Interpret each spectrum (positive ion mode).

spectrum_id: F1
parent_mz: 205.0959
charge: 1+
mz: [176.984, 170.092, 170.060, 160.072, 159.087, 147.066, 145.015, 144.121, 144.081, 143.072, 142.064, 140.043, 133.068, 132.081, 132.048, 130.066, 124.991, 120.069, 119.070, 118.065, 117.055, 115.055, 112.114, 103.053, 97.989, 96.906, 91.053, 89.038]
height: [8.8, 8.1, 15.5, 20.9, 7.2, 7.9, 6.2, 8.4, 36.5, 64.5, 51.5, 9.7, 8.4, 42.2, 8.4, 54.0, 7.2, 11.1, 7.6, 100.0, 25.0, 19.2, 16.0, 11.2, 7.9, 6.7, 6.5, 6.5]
label: [null, null, "C11H8NO+ (H2O + NH3 lost)", null, null, null, null, null, "C10H10N+ (CH3NO2 lost)", "C10H9N+•", "C10H8N+ (CH5NO2 lost)", null, null, "C9H10N+ (C2H3NO2 lost)", null, "C9H8N+ (C2H5NO2 lost)", null, null, null, "C8H8N+ (C3H5NO2 lost)", null, "C9H7+ (C2H6N2O2 lost)", null, null, null, null, null, "C7H5+ (C4H8N2O2 lost)"]
Interpretation: C11H13N2O2+; most likely C11H12N2O2 as [M+H]+. No structure assigned. Confidence 0.95. Retention time: 1.0 min.
Ranked candidates for C11H12N2O2 [M+H]+: Tryptophan, NC(Cc1c[nH]c2ccccc12)C(=O)O 30%; something else 70%

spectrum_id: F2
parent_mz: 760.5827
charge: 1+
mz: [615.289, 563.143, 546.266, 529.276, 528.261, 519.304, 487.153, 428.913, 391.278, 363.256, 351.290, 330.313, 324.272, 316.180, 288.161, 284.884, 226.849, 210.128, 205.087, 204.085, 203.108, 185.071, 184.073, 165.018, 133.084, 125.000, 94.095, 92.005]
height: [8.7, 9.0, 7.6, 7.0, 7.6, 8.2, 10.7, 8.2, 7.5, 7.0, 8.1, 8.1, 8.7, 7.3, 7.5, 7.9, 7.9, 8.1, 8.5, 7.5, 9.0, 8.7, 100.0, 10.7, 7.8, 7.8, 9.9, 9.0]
label: [null, null, null, null, null, null, null, null, null, null, "C22H39O3+", "C23H40N+", null, null, null, null, null, "C15H16N+", "C12H13O3+", "C8H14NO5+", "C13H15O2+", null, "C5H15NO4P+", "C8H5O4+", null, "C2H6O4P+", null, null]
Interpretation: Lipid PC 34:1 (C42H82NO8P, [M+H]+); chains and positions are not fixed. Confidence 1.00. Retention time: 6.1 min.

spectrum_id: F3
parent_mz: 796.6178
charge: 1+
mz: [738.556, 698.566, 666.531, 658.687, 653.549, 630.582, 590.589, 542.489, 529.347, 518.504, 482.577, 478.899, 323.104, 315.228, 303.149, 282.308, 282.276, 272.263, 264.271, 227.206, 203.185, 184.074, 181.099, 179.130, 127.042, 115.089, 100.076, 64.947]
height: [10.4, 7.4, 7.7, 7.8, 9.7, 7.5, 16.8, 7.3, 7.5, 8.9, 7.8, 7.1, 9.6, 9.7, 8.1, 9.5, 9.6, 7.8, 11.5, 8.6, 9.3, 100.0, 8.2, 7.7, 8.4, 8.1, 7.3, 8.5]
label: ["C43H79O7P+•", null, null, null, null, "C41H76NO3+ (C5H11O4P lost)", "C39H76NO2+", null, null, null, null, null, "C16H20O5P+", null, null, null, null, null, null, null, null, "C5H15NO4P+", "C7H18O3P+", null, null, null, "C5H10NO+", null]
Interpretation: ether phosphatidylcholine; PC O-38:4; C46H86NO7P; [M+H]+. Only the total of carbons and double bonds is known. Retention time: 9.6 min.

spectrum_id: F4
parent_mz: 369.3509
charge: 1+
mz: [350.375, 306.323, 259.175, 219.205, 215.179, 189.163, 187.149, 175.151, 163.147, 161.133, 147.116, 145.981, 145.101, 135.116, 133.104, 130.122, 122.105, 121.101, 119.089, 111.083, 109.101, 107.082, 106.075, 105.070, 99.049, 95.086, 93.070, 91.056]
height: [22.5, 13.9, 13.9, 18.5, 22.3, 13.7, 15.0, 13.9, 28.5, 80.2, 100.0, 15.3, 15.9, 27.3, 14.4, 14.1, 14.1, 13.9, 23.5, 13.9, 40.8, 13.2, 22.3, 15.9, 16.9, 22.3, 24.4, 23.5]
label: [null, null, null, null, "C16H23+ (C11H22 lost)", "C14H21+ (C13H24 lost)", "C14H19+ (C13H26 lost)", null, "C12H19+", "C12H17+", "C11H15+", null, "C11H13+", "C10H15+", null, null, null, "C9H13+", null, null, "C8H13+", null, null, "C8H9+", null, "C7H11+", "C7H9+", null]
Interpretation: Ion formula C27H45+; adduct and structure open. Confidence 0.95. Retention time: 10.5 min.

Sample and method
Organism listed for the study: Pseudomonas aeruginosa group
Instrument: maXis
Health: cystic fibrosis
Material: sputum culture in artificial CF medium
Setting: pH 8
Dataset: WinCF pH Experiments
MassIVE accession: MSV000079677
